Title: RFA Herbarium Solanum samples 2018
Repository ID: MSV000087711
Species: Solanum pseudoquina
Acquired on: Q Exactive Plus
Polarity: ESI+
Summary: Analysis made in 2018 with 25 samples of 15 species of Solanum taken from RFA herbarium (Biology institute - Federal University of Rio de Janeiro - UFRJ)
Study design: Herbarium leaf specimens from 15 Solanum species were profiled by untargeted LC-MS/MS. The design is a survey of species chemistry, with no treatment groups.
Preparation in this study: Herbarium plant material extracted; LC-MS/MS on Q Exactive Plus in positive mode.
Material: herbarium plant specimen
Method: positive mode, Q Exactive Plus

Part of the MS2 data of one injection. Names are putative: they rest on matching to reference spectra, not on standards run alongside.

{"Spectrum": 1, "PrecMz": 293.1817, "Charge": "1+", "RtS": 49, "m_z": [60.056,70.065,72.081,84.081,112.087,114.103,131.129,143.129,149.023,173.139,203.149,216.122,234.133,251.972,252.973,257.160,275.170,293.181], "I": [1.5,2.3,0.7,0.7,2.5,13.8,6.2,1.7,0.7,16.8,3.1,4.8,5.2,1.0,0.9,13.0,1.8,100.0], "ion": ["","C4H8N+","C4H10N+","C5H10N+","C5H10N3+","C5H12N3+","C5H15N4+","C6H15N4+","C8H5O3+","C7H17N4O+","","C10H18NO4+","C10H20NO5+","","","C11H21N4O3+","","C11H25N4O5+ (precursor)"]}
Assignment: Likely formula C11H24N4O5 ([M+H]+, ion C11H25N4O5+).
Chance of each structure for C11H24N4O5 [M+H]+: NC(N)=NCCCCNCC(=O)C(O)C(O)C(O)CO (in silico), p=10% | NC(N)=NCCCCNC(C=O)C(O)C(O)C(O)CO (in silico), p=5% | NC(N)=NCCCCNCC1(O)OCC(O)C(O)C1O (in silico), p=3% | none of these, p=82%

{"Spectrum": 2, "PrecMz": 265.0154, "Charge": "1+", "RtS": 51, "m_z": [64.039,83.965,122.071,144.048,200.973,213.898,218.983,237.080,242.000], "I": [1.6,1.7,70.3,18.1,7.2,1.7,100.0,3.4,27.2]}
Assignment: Unassigned.

{"Spectrum": 3, "PrecMz": 175.1190, "Charge": "1+", "RtS": 51, "m_z": [60.056,70.066,72.081,84.081,112.087,114.103,115.087,116.071,130.086,130.097,130.123,157.108,158.092,175.119], "I": [35.5,20.1,1.9,2.5,3.1,1.8,0.9,30.4,5.5,11.3,1.3,4.0,13.2,100.0], "ion": ["","C4H8N+","C4H10N+","","C5H10N3+","C5H12N3+","C5H11N2O+","C5H10NO2+ from *CCCC(N)C(=O)O","","C5H12N3O+","","C6H13N4O+","C6H12N3O2+","C6H15N4O2+ (precursor)"]}
Assignment: Level 2: Arginine | C6H14N4O2 | [M+H]+ | N=C(N)NCCCC(N)C(=O)O

{"Spectrum": 4, "PrecMz": 203.1504, "Charge": "1+", "RtS": 53, "m_z": [70.066,71.061,72.081,88.087,102.055,114.055,115.087,116.071,130.086,133.097,144.102,158.092,158.129,172.108,203.150], "I": [5.6,2.1,1.1,11.7,0.6,1.1,3.4,18.5,0.6,6.3,0.5,2.8,9.3,8.4,100.0], "ion": ["C4H8N+","C3H7N2+","C4H10N+","C3H10N3+","","","C5H11N2O+","C5H10NO2+","","C5H13N2O2+","","","C7H16N3O+","C7H14N3O2+","C8H19N4O2+ (precursor)"]}
Assignment: [M+H]+, C8H18N4O2, CN=C(NC)NCCCC(N)C(=O)O, Symmetric dimethylarginine [level 2] Could also be N,N-dimethylarginine (CN(C)C(N)=NCCCC(N)C(=O)O).

{"Spectrum": 5, "PrecMz": 189.1599, "Charge": "1+", "RtS": 54, "m_z": [60.056,60.081,70.066,74.072,84.081,114.103,115.087,116.071,126.091,129.102,130.050,130.086,133.097,144.113,158.092,171.040,172.108,189.160], "I": [2.7,36.5,6.2,10.0,33.1,2.2,2.5,11.2,1.7,8.2,4.5,86.7,2.3,5.1,4.3,4.7,4.6,100.0], "ion": ["","C3H10N+","C4H8N+","","C5H10N+","","","C5H10NO2+","","C6H13N2O+","","C6H12NO2+","","","","","","C9H21N2O2+ (precursor)"]}
Assignment: Composition C9H21N2O2+; not identified further. Likely class: Carboxylic acids and derivatives.

{"Spectrum": 6, "PrecMz": 252.1082, "Charge": "1+", "RtS": 55, "m_z": [60.045,74.060,75.045,86.060,87.044,90.055,102.055,106.050,130.050,142.086,149.026,160.060,166.061,168.065,188.092,206.103,216.086,234.097], "I": [2.0,2.5,2.8,2.7,19.0,11.6,29.8,18.1,4.5,2.1,2.6,5.6,22.2,10.2,14.1,2.5,38.6,100.0], "ion": ["","","","","C4H7O2+","C3H8NO2+","C4H8NO2+","C3H8NO3+","C5H8NO3+","","","C6H10NO4+","","C8H10NO3+","C8H14NO4+","","C9H14NO5+","C9H16NO6+"]}
Assignment: Likely formula C9H17NO7 ([M+H]+, ion C9H18NO7+).
Chance of each structure for C9H17NO7 [M+H]+: N-(1-Deoxy-1-fructosyl)alanine, CC(NCC1(O)OC(CO)C(O)C1O)C(=O)O, p=21% | N-(1-deoxy-fructopyranos-1-yl)-alanine betaine, CC(NCC1(O)OCC(O)C(O)C1O)C(=O)O, p=16% | CC(NC(C=O)C(O)C(O)C(O)CO)C(=O)O, p=14% | CC(NCC(=O)C(O)C(O)C(O)CO)C(=O)O, p=4% | none of these, p=45%

{"Spectrum": 7, "PrecMz": 228.0977, "Charge": "1+", "RtS": 55, "m_z": [55.018,83.061,95.061,110.071,112.087,124.087,138.103,156.077,167.081,168.029,169.097,182.047,182.092,184.108,210.089,211.071,211.122,228.098], "I": [2.9,2.2,2.3,6.6,2.0,3.2,2.2,8.4,4.2,4.4,6.8,2.4,66.4,2.6,2.4,3.3,1.7,100.0], "ion": ["C3H3O+","","","C5H8N3+","","C6H10N3+","","C6H10N3O2+","C8H11N2O2+","C7H6NO4+","C8H13N2O2+","","C8H12N3O2+","","","C9H11N2O4+","","C9H14N3O4+ (precursor)"]}
Assignment: Likely formula C9H13N3O4 ([M+H]+, ion C9H14N3O4+).
Chance of each structure for C9H13N3O4 [M+H]+: O=C(O)CCNC(Cc1cnc[nH]1)C(=O)O (in silico), p=22% | O=C(O)CC(NCCc1c[nH]cn1)C(=O)O, p=4% | none of these, p=74%

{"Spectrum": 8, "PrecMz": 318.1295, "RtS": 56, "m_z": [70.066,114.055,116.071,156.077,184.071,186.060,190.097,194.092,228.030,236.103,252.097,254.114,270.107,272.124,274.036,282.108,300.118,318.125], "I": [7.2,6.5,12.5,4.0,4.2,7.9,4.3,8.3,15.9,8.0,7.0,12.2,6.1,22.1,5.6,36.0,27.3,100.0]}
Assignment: Not annotated.

{"Spectrum": 9, "PrecMz": 295.1134, "Charge": "1+", "RtS": 56, "m_z": [81.034,87.056,133.061,145.061,150.055,165.066,166.053,167.081,179.081,194.045,195.077,197.091,211.071,213.087,241.081,259.092,277.103,295.113], "I": [3.5,11.4,16.2,22.1,2.6,2.7,2.0,2.4,1.9,9.9,2.2,5.4,93.5,3.4,6.5,100.0,37.0,17.7], "ion": ["","C3H7N2O+","C4H9N2O3+","C5H9N2O3+","","","","","","C9H8NO4+","","C9H13N2O3+","C9H11N2O4+","","C10H13N2O5+","C10H15N2O6+","C10H17N2O7+","C10H19N2O8+ (precursor)"]}
Assignment: Likely formula C10H18N2O8 ([M+H]+, ion C10H19N2O8+).
Chance of each structure for C10H18N2O8 [M+H]+: Fructose-asparagine, NC(=O)CC(NCC(=O)C(O)C(O)C(O)CO)C(=O)O, p=31% | NC(=O)CC(NCC1(O)OCC(O)C(O)C1O)C(=O)O, p=4% | NC(=O)CC(NC(C=O)C(O)C(O)C(O)CO)C(=O)O (in silico), p=4% | none of these, p=61%

{"Spectrum": 10, "PrecMz": 205.0818, "Charge": "1+", "RtS": 57, "m_z": [60.045,70.029,72.081,88.040,90.055,98.060,128.034,141.066,142.050,145.061,146.045,159.076,160.060,170.044,187.071,187.107,188.055,205.082], "I": [2.5,2.2,5.3,1.9,2.2,2.3,6.5,5.4,9.9,52.2,100.0,51.7,4.7,10.5,3.3,3.1,5.9,67.4], "ion": ["","","C4H10N+","","","","C5H6NO3+","C6H9N2O2+","C6H8NO3+","C5H9N2O3+","C5H8NO4+","C6H11N2O3+","C6H10NO4+","C7H8NO4+","","","C7H10NO5+","C7H13N2O5+ (precursor)"]}
Assignment: Likely formula C7H12N2O5 ([M+H]+, ion C7H13N2O5+).
Chance of each structure for C7H12N2O5 [M+H]+: 4-amino-2-(2-carboxyethylamino)-4-oxobutanoic acid, NC(=O)CC(NCCC(=O)O)C(=O)O, p=45% | NC(=O)CCNC(CC(=O)O)C(=O)O (in silico), p=6% | CC(NC(CC(N)=O)C(=O)O)C(=O)O, p=6% | none of these, p=43%

{"Spectrum": 11, "PrecMz": 182.0812, "Charge": "1+", "RtS": 60, "m_z": [91.055,119.049,123.044,136.076,147.044,165.054,182.080], "I": [1.1,9.6,21.5,100.0,15.3,67.7,14.6], "ion": ["C7H7+","C8H7O+","C7H7O2+","C8H10NO+","C9H7O2+","C9H9O3+","C9H12NO3+ (precursor)"]}
Assignment: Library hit: Tyrosine; C9H11NO3; [M+H]+; NC(Cc1ccc(O)cc1)C(=O)O.

{"Spectrum": 12, "PrecMz": 206.0658, "Charge": "1+", "RtS": 63, "m_z": [88.040,90.055,100.040,114.055,116.053,128.034,134.044,142.050,142.086,146.045,146.081,147.048,160.060,160.096,178.050,188.055,188.092,206.066], "I": [3.5,3.3,4.2,4.3,2.2,9.5,2.5,13.8,5.4,100.0,10.6,3.9,67.1,3.9,9.2,5.2,10.9,34.8], "ion": ["","","C4H6NO2+","C5H8NO2+","","C5H6NO3+","","C6H8NO3+","","C5H8NO4+","","","C6H10NO4+","","","C7H10NO5+","","C7H12NO6+ (precursor)"]}
Assignment: Likely formula C7H11NO6 ([M+H]+, ion C7H12NO6+).

{"Spectrum": 13, "PrecMz": 238.1072, "Charge": "1+", "RtS": 67, "m_z": [55.054,70.029,88.039,99.081,105.001,111.032,132.081,146.044,147.063,148.043,174.022,174.077,174.091,178.086,192.033,192.102,220.026,238.107], "I": [1.6,1.5,7.3,1.5,6.8,1.6,33.3,2.7,2.1,2.8,29.3,1.8,8.3,54.0,20.1,100.0,5.1,59.4], "ion": ["","","C3H6NO2+","","","","C9H10N+","","","","","","C11H12NO+","C10H12NO2+","","C11H14NO2+","","C12H16NO4+ (precursor)"]}
Assignment: Likely formula C12H15NO4 ([M+H]+, ion C12H16NO4+).
Chance of each structure for C12H15NO4 [M+H]+: 2-(2-carboxyethylamino)-3-phenylpropanoic acid, O=C(O)CCNC(Cc1ccccc1)C(=O)O (in silico), p=22% | none of these, p=78%

{"Spectrum": 14, "PrecMz": 204.1231, "Charge": "1+", "RtS": 81, "m_z": [86.060,88.040,127.075,140.071,144.102,145.086,158.117,168.065,186.076,204.123], "I": [2.5,1.6,3.3,1.9,3.6,100.0,13.4,1.9,1.7,5.1], "ion": ["","","","","","C7H13O3+","C8H16NO2+","","","C9H18NO4+ (precursor)"]}
Assignment: Composition C9H18NO4+; not identified further.

{"Spectrum": 15, "PrecMz": 204.1594, "Charge": "1+", "RtS": 81, "m_z": [86.060,88.040,127.075,140.071,144.102,145.086,158.117,168.065,186.076,204.159], "I": [1.8,2.0,3.2,1.5,3.1,100.0,13.6,1.4,1.5,73.9], "ion": ["","","","","","C7H13O3+","C8H16NO2+","","","C10H22NO3+ (precursor)"]}
Assignment: Composition C10H22NO3+; not identified further.

{"Spectrum": 16, "PrecMz": 158.1175, "Charge": "1+", "RtS": 82, "m_z": [70.066,84.081,95.049,98.060,98.097,106.992,112.076,113.060,113.071,116.071,117.960,125.002,128.951,135.970,140.070,140.107,146.961,158.117], "I": [13.4,2.4,3.9,17.3,21.6,5.2,15.2,3.8,4.4,23.4,4.7,18.8,3.0,2.7,6.8,26.3,2.6,100.0], "ion": ["C4H8N+","C5H10N+","C6H7O+","C5H8NO+","C6H12N+","","C6H10NO+","C6H9O2+","","C5H10NO2+","","","","","","C8H14NO+","","C8H16NO2+ (precursor)"]}
Assignment: Composition C8H16NO2+; not identified further.

{"Spectrum": 17, "PrecMz": 199.1077, "Charge": "1+", "RtS": 83, "m_z": [70.066,74.097,100.076,121.076,125.003,125.071,128.951,135.092,137.071,146.961,153.102,158.002,158.961,163.086,176.013,176.972,181.097,199.107], "I": [3.3,8.4,3.5,10.3,7.0,7.8,6.3,6.1,3.6,6.8,9.7,5.7,4.0,29.9,4.1,2.8,43.8,100.0], "ion": ["C4H8N+","C4H12N+","C5H10NO+","C7H9N2+","","C6H9N2O+","","C8H11N2+","C7H9N2O+","","C8H13N2O+","","","C9H11N2O+","","","C9H13N2O2+","C9H15N2O3+ (precursor)"]}
Assignment: Likely formula C9H14N2O3 ([M+H]+, ion C9H15N2O3+).
Chance of each structure for C9H14N2O3 [M+H]+: 2-Methyl-3-(2',3',4'-trihydroxybutyl)pyrazine, Cc1nccnc1CC(O)C(O)CO, p=26% | 4-(6-methylpyrazin-2-yl)butane-1,2,3-triol, Cc1cncc(CC(O)C(O)CO)n1, p=22% | none of these, p=52%

{"Spectrum": 18, "PrecMz": 203.1390, "Charge": "1+", "RtS": 85, "m_z": [72.081,86.060,86.097,114.091,118.086,133.060,140.107,142.086,158.118,160.096,186.112,203.139], "I": [10.3,6.3,1.1,1.1,19.3,1.2,20.1,1.3,1.2,1.3,100.0,19.6], "ion": ["C4H10N+","C4H8NO+","","","C5H12NO2+","","C8H14NO+","","","","C9H16NO3+","C9H19N2O3+ (precursor)"]}
Assignment: Composition C9H19N2O3+; not identified further.

{"Spectrum": 19, "PrecMz": 182.0924, "Charge": "1+", "RtS": 86, "m_z": [70.066,72.938,81.034,84.045,96.045,108.081,113.071,113.964,122.060,131.974,136.076,141.959,154.086,159.969,164.070,165.066,180.077,182.092], "I": [4.4,7.4,7.7,4.4,5.4,5.3,9.0,13.6,87.4,7.0,67.2,9.1,6.4,12.6,13.2,43.7,5.1,100.0], "ion": ["C4H8N+","","C5H5O+","C4H6NO+","C5H6NO+","C7H10N+","C5H9N2O+","","C7H8NO+","","","","","","","C8H9N2O2+","","C8H12N3O2+ (precursor)"]}
Assignment: Likely formula C8H11N3O2 ([M+H]+, ion C8H12N3O2+).

{"Spectrum": 20, "PrecMz": 190.1073, "Charge": "1+", "RtS": 90, "m_z": [69.033,69.037,84.044,86.059,87.043,104.071,112.039,112.076,116.071,126.127,130.050,144.065,144.080,144.102,144.138,154.086,172.096,190.107], "I": [10.2,2.1,2.2,29.6,6.6,18.0,1.7,3.6,5.7,2.1,11.2,1.4,1.1,2.8,10.9,30.1,100.0,15.1], "ion": ["C4H5O+","","","C4H8NO+","C4H7O2+","C4H10NO2+","","","C5H10NO2+","","C5H8NO3+","","","","","C8H12NO2+","C8H14NO3+","C8H16NO4+ (precursor)"]}
Assignment: Composition C8H16NO4+; not identified further.
